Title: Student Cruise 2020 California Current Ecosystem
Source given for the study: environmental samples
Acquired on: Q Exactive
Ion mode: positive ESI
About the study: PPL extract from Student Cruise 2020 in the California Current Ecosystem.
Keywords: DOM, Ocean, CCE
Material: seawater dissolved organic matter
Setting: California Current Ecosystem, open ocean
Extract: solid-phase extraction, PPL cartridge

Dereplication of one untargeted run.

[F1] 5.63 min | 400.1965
365.161:999[C19H25O7+ loss of H2O + NH3] 347.151:664[C19H23O6+ loss of 2 H2O + NH3] 319.156:610[C18H23O5+ loss of CH7NO3] 287.129:481[C17H19O4+] 365.123:462 301.145:456[C18H21O4+ loss of CH9NO4] 383.172:446[C19H27O8+ loss of NH3] 305.140:441[C17H21O5+ loss of C2H9NO3] 333.135:377[C18H21O6+ loss of CH9NO2] 351.146:358[C18H23O7+ loss of CH7NO]
Call: Ion C19H30NO8+, likely [M+NH4]+ of C19H26O8; structure open. (p = 0.96)

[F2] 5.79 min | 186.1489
137.096:999[C9H13O+ loss of CH7NO] 95.086:954[C7H11+ loss of C3H9NO2] 186.149:938[precursor] 109.102:934[C8H13+ loss of C2H7NO2] 119.086:595[C9H11+ loss of CH9NO2] 91.055:338[C7H7+ loss of C3H13NO2] 154.123:331[C9H16NO+ loss of CH4O] 93.070:281[C7H9+ loss of C3H11NO2] 134.097:183[C9H12N+ loss of CH8O2] 136.112:101[C9H14N+ loss of CH6O2]
Call: The ion is C10H20NO2+. (p = 1.00)

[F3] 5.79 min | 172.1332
109.102:999[C8H13+ loss of CH5NO2] 155.107:175[C9H15O2+ loss of NH3] 119.086:82[C9H11+ loss of 2 H2O + NH3] 95.086:68[C7H11+ loss of C2H7NO2] 137.096:61[C9H13O+ loss of H2O + NH3] 81.070:54[C6H9+ loss of C3H9NO2] 83.086:44[C6H11+ loss of C3H7NO2] 111.081:43[C7H11O+ loss of C2H7NO]
Call: Ion C9H18NO2+, likely [M+NH4]+ of C9H14O2; structure open. (p = 0.83)

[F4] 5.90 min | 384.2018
349.165:999[C19H25O6+ loss of H2O + NH3] 349.128:804 331.154:750 367.139:694 367.176:580[C19H27O7+ loss of NH3] 303.159:575 321.133:549 303.123:425[C17H19O5+ loss of C2H11NO2] 335.113:423 321.170:382[C18H25O5+ loss of CH5NO2]
Call: Ion C19H30NO7+, likely [M+NH4]+ of C19H26O7; structure open. (p = 1.00)

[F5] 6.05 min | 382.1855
347.150:999[C19H23O6+ loss of H2O + NH3] 365.160:989[C19H25O7+ loss of NH3] 301.144:538[C18H21O4+ loss of CH7NO3] 319.155:525[C18H23O5+ loss of CH5NO2] 329.139:410[C19H21O5+ loss of 2 H2O + NH3] 287.128:369[C17H19O4+ loss of C2H9NO3] 333.135:305[C18H21O6+ loss of CH7NO] 382.190:289[precursor] 347.187:279 305.139:276[C17H21O5+ loss of C2H7NO2]
Call: Ion C19H28NO7+, likely [M+NH4]+ of C19H24O7; structure open. (p = 0.96)

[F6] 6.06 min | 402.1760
307.120:999[C16H19O6+ loss of C2H9NO3] 367.140:972[C18H23O8+ loss of H2O + NH3] 353.125:874[C17H21O8+ loss of CH7NO] 367.178:858 335.114:769[C17H19O7+ loss of CH9NO2] 349.167:732 339.146:682[C17H23O7+ loss of CH5NO2] 289.109:677[C16H17O5+] 321.135:648[C17H21O6+ loss of CH7NO3] 247.096:643
Call: Ion C18H28NO9+, likely [M+NH4]+ of C18H24O9; structure open. (p = 0.96)

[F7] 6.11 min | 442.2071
407.171:999[C21H27O8+ loss of H2O + NH3] 389.158:648 347.150:616[C19H23O6+ loss of C2H9NO3] 375.145:601[C20H23O7+ loss of CH9NO2] 329.139:576[C19H21O5+] 361.165:544 301.144:540[C18H21O4+] 393.155:508[C20H25O8+ loss of CH7NO] 287.128:420 425.188:402
Call: Ion C21H32NO9+, likely [M+NH4]+ of C21H28O9; structure open. (p = 0.99)

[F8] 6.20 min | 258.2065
258.206:999[precursor] 212.201:821[C13H26NO+ loss of CH2O2] 99.081:116[C6H11O+] 183.175:45[C12H23O+ loss of C2H5NO2] 95.086:38[C7H11+]
Call: Ion C14H28NO3+, likely [M+H]+ of C14H27NO3; structure open. Likely class: Carboxylic acids and derivatives. (p = 0.99)

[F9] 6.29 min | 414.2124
379.176:999[C20H27O7+ loss of H2O + NH3] 361.165:754[C20H25O6+ loss of 2 H2O + NH3] 379.138:619 333.170:587[C19H25O5+ loss of CH7NO3] 347.150:555[C19H23O6+ loss of CH9NO2] 319.118:540 365.123:538 319.155:534[C18H23O5+ loss of C2H9NO3] 301.144:513[C18H21O4+] 337.128:435
Call: Ion C20H32NO8+, likely [M+NH4]+ of C20H28O8; structure open. (p = 0.99)

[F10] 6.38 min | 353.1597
275.128:999[C16H19O4+ loss of C2H6O3] 229.122:684[C15H17O2+] 215.107:585[C14H15O2+] 247.133:574 187.112:557[C13H15O+] 293.139:551[C16H21O5+ loss of C2H4O2] 173.096:532[C12H13O+] 335.149:527[C18H23O6+ loss of H2O] 257.117:513[C16H17O3+ loss of C2H8O4] 336.150:470
Call: The ion is C18H25O7+. (p = 1.00)

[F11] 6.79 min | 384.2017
349.165:999[C19H25O6+ loss of H2O + NH3] 367.176:716[C19H27O7+ loss of NH3] 335.150:604[C18H23O6+ loss of CH7NO] 289.144:583[C17H21O4+ loss of C2H9NO3] 303.160:534[C18H23O4+ loss of CH7NO3] 331.154:532[C19H23O5+ loss of 2 H2O + NH3] 321.170:506[C18H25O5+ loss of CH5NO2] 317.139:452[C18H21O5+ loss of CH9NO2] 289.108:416[C16H17O5+ loss of C3H13NO2] 243.138:404[C16H19O2+]
Call: Ion C19H30NO7+, likely [M+NH4]+ of C19H26O7; structure open. (p = 1.00)

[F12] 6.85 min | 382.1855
347.149:999[C19H23O6+ loss of H2O + NH3] 365.159:992 347.186:601 319.155:595[C18H23O5+ loss of CH5NO2] 287.128:494[C17H19O4+ loss of C2H9NO3] 333.134:476[C18H21O6+ loss of CH7NO] 301.144:461[C18H21O4+ loss of CH7NO3] 365.197:457 329.176:407 305.139:387[C17H21O5+ loss of C2H7NO2]
Call: The ion is C19H28NO7+. (p = 0.99)

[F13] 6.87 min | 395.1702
317.139:999[C18H21O5+ loss of C2H6O3] 395.170:760[precursor] 299.128:701[C18H19O4+ loss of C2H8O4] 257.118:682[C16H17O3+] 271.133:668[C17H19O3+] 229.122:642[C15H17O2+] 363.143:608 285.113:608[C17H17O4+] 377.155:570 243.101:539
Call: Ion C20H27O8+, likely [M+H]+ of C20H26O8; structure open. (p = 0.96)

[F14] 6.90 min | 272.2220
272.222:999[precursor] 212.201:433[C13H26NO+ loss of C2H4O2] 183.174:361[C12H23O+ loss of C3H7NO2] 85.102:259[C6H13+] 113.096:250[C7H13O+] 254.212:123[C15H28NO2+ loss of H2O] 95.086:109[C7H11+] 109.102:63[C8H13+] 81.071:38[C6H9+] 90.055:38[C3H8NO2+]
Call: Ion C15H30NO3+, likely [M+H]+ of C15H29NO3; structure open. Likely class: Carboxylic acids and derivatives. (p = 0.97).
Chance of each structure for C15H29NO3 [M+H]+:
- CCCCCCC(=O)CCCCCNCCC(=O)O (in silico): 0.10
- other: 0.90

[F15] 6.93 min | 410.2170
375.182:999[C21H27O6+ loss of H2O + NH3] 375.143:802 393.192:755[C21H29O7+ loss of NH3] 393.154:748 329.176:632[C20H25O4+ loss of CH7NO3] 315.160:600[C19H23O4+ loss of C2H9NO3] 357.170:597[C21H25O5+ loss of 2 H2O + NH3] 315.123:561 361.167:507[C20H25O6+ loss of CH7NO] 361.128:489
Call: Ion C21H32NO7+, likely [M+NH4]+ of C21H28O7; structure open. (p = 0.95)

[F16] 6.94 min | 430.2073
381.155:999[C19H25O8+ loss of CH7NO] 363.144:972 335.149:958[C18H23O6+ loss of C2H9NO3] 303.123:923[C17H19O5+] 275.128:792 317.139:775[C18H21O5+] 395.171:749[C20H27O8+ loss of H2O + NH3] 285.113:623[C17H17O4+] 321.134:608[C17H21O6+] 257.118:603
Call: Ion C20H32NO9+, likely [M+NH4]+ of C20H28O9; structure open. (p = 0.98)

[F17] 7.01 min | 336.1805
301.144:999[C18H21O4+ loss of H2O + NH3] 319.154:963 255.138:382[C17H19O2+ loss of CH7NO3] 241.123:289[C16H17O2+ loss of C2H9NO3] 259.134:194[C16H19O3+ loss of C2H7NO2] 283.133:180[C18H19O3+ loss of 2 H2O + NH3] 336.182:146[precursor] 273.148:140 199.112:125[C14H15O+] 213.128:111[C15H17O+]
Call: Ion C18H26NO5+, likely [M+NH4]+ of C18H22O5; structure open. (p = 0.99)

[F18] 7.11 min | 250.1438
250.144:999[precursor] 190.123:350[C12H16NO+ loss of C2H4O2] 97.065:156[C6H9O+] 162.091:84[C10H12NO+ loss of C4H8O2] 162.128:72[C11H16N+ loss of C3H4O3] 134.097:57[C9H12N+] 191.131:54[C12H17NO+•] 172.112:42[C12H14N+ loss of C2H6O3] 176.107:27[C11H14NO+ loss of C3H6O2] 148.112:26[C10H14N+]
Call: The ion is C14H20NO3+. (p = 1.00)

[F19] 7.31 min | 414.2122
347.149:999[C19H23O6+ loss of CH9NO2] 365.160:942[C19H25O7+ loss of CH7NO] 379.176:941[C20H27O7+ loss of H2O + NH3] 319.155:911[C18H23O5+ loss of C2H9NO3] 301.144:751[C18H21O4+] 287.128:631[C17H19O4+] 333.170:594[C19H25O5+ loss of CH7NO3] 259.134:529 273.149:516[C17H21O3+] 361.165:495
Call: Ion C20H32NO8+, likely [M+NH4]+ of C20H28O8; structure open. (p = 0.99)

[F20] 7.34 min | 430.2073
381.155:999[C19H25O8+ loss of CH7NO] 335.150:876[C18H23O6+ loss of C2H9NO3] 303.123:838[C17H19O5+] 363.144:826 395.168:670 317.139:610[C18H21O5+] 243.102:572 275.128:529 353.160:516[C18H25O7+ loss of C2H7NO2] 257.117:513
Call: Ion C20H32NO9+, likely [M+NH4]+ of C20H28O9; structure open. (p = 0.97)

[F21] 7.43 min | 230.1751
198.149:999[C11H20NO2+ loss of CH4O] 135.117:385[C10H15+ loss of C2H9NO3] 153.127:234[C10H17O+ loss of C2H7NO2] 152.143:209[C10H18N+ loss of C2H6O3] 180.138:122[C11H18NO+ loss of CH6O2] 107.086:88[C8H11+] 170.154:73[C10H20NO+ loss of C2H4O2] 163.112:72[C11H15O+ loss of CH9NO2] 93.070:72[C7H9+] 97.065:67[C6H9O+]
Call: Ion C12H24NO3+, likely [M+H]+ of C12H23NO3; structure open. Likely class: Fatty Acyls. (p = 1.00)

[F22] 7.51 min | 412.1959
363.144:999[C19H23O7+ loss of CH7NO] 317.139:884[C18H21O5+ loss of C2H9NO3] 377.159:854 395.169:819 377.198:638 345.134:627[C19H21O6+ loss of CH9NO2] 335.150:544[C18H23O6+ loss of C2H7NO2] 349.165:543[C19H25O6+ loss of CH5NO2] 257.118:515 285.113:455[C17H17O4+]
Call: Ion C20H30NO8+, likely [M+NH4]+ of C20H26O8; structure open. (p = 0.99)

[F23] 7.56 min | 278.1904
278.191:999[precursor] 233.133:411[C18H17+ loss of C2H7N] 91.055:325[C7H7+] 105.070:242[C8H9+] 117.070:231[C9H9+] 191.086:143[C15H11+ loss of C5H13N] 155.086:80[C12H11+] 84.081:72[C5H10N+] 218.108:69 205.101:64[C16H13+ loss of C4H11N]
Call: The ion is C20H24N+. Likely class: Dibenzocycloheptenes. (p = 1.00)

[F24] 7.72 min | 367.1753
229.122:999[C15H17O2+] 289.144:948[C17H21O4+ loss of C2H6O3] 215.107:778[C14H15O2+] 271.133:763[C17H19O3+ loss of C2H8O4] 335.150:731[C18H23O6+ loss of CH4O] 243.138:710[C16H19O2+] 317.139:683[C18H21O5+ loss of CH6O2] 187.112:666[C13H15O+] 367.175:651[precursor] 247.133:607
Call: The ion is C19H27O7+. (p = 1.00)

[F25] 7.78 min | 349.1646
349.164:999[precursor] 271.133:768[C17H19O3+ loss of C2H6O3] 331.154:702 243.138:696[C16H19O2+] 331.191:619 332.157:619 229.122:569[C15H17O2+] 289.144:560[C17H21O4+ loss of C2H4O2] 173.097:499[C12H13O+] 317.139:494[C18H21O5+ loss of CH4O]
Call: The ion is C19H25O6+. (p = 1.00)

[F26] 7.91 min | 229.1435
133.101:999[C10H13+ loss of C2H8O4] 215.128:939[C11H19O4+ loss of CH2] 151.112:492[C10H15O+ loss of C2H6O3] 161.096:251[C11H13O+ loss of CH8O3] 179.107:244[C11H15O2+ loss of CH6O2] 91.055:194[C7H7+] 109.102:171[C8H13+] 197.117:126[C11H17O3+ loss of CH4O] 105.070:99[C8H9+] 107.086:95[C8H11+]
Call: Ion C12H21O4+, likely [M+H]+ of C12H20O4; structure open. (p = 0.99)

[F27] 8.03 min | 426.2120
101.060:999[C5H9O2+] 377.160:675[C20H25O7+ loss of CH7NO] 391.174:546 331.154:480[C19H23O5+ loss of C2H9NO3] 359.149:466 409.188:379[C21H29O8+ loss of NH3] 271.133:355 313.144:339 299.128:336[C18H19O4+] 317.138:319
Call: Ion C21H32NO8+, likely [M+NH4]+ of C21H28O8; structure open. (p = 0.94)

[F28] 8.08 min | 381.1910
229.123:999[C15H17O2+] 243.138:916[C16H19O2+] 303.160:900[C18H23O4+ loss of C2H6O3] 271.134:836[C17H19O3+] 173.096:816[C12H13O+] 285.149:712[C18H21O3+ loss of C2H8O4] 363.181:699[C20H27O6+ loss of H2O] 349.166:696[C19H25O6+ loss of CH4O] 201.091:686[C13H13O2+] 215.107:679[C14H15O2+]
Call: Ion C20H29O7+, likely [M+H]+ of C20H28O7; structure open. (p = 0.94)

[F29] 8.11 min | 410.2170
375.181:999[C21H27O6+ loss of H2O + NH3] 361.165:787[C20H25O6+ loss of CH7NO] 393.195:722 315.159:677 343.154:556[C20H23O5+ loss of CH9NO2] 329.175:489[C20H25O4+ loss of CH7NO3] 347.186:484[C20H27O5+ loss of CH5NO2] 333.170:474[C19H25O5+ loss of C2H7NO2] 301.144:458[C18H21O4+] 297.149:455[C19H21O3+]
Call: Ion C21H32NO7+, likely [M+NH4]+ of C21H28O7; structure open. (p = 0.99)

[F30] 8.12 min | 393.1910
393.191:999[precursor] 315.159:671[C19H23O4+ loss of C2H6O3] 361.165:578[C20H25O6+ loss of CH4O] 255.138:525[C17H19O2+] 343.155:489[C20H23O5+ loss of CH6O2] 375.182:489[C21H27O6+ loss of H2O] 227.107:489[C15H15O2+] 283.134:483[C18H19O3+] 347.186:477[C20H27O5+ loss of CH2O2] 269.154:473[C18H21O2+]
Call: The ion is C21H29O7+. (p = 1.00) May be an in-source fragment of F29.
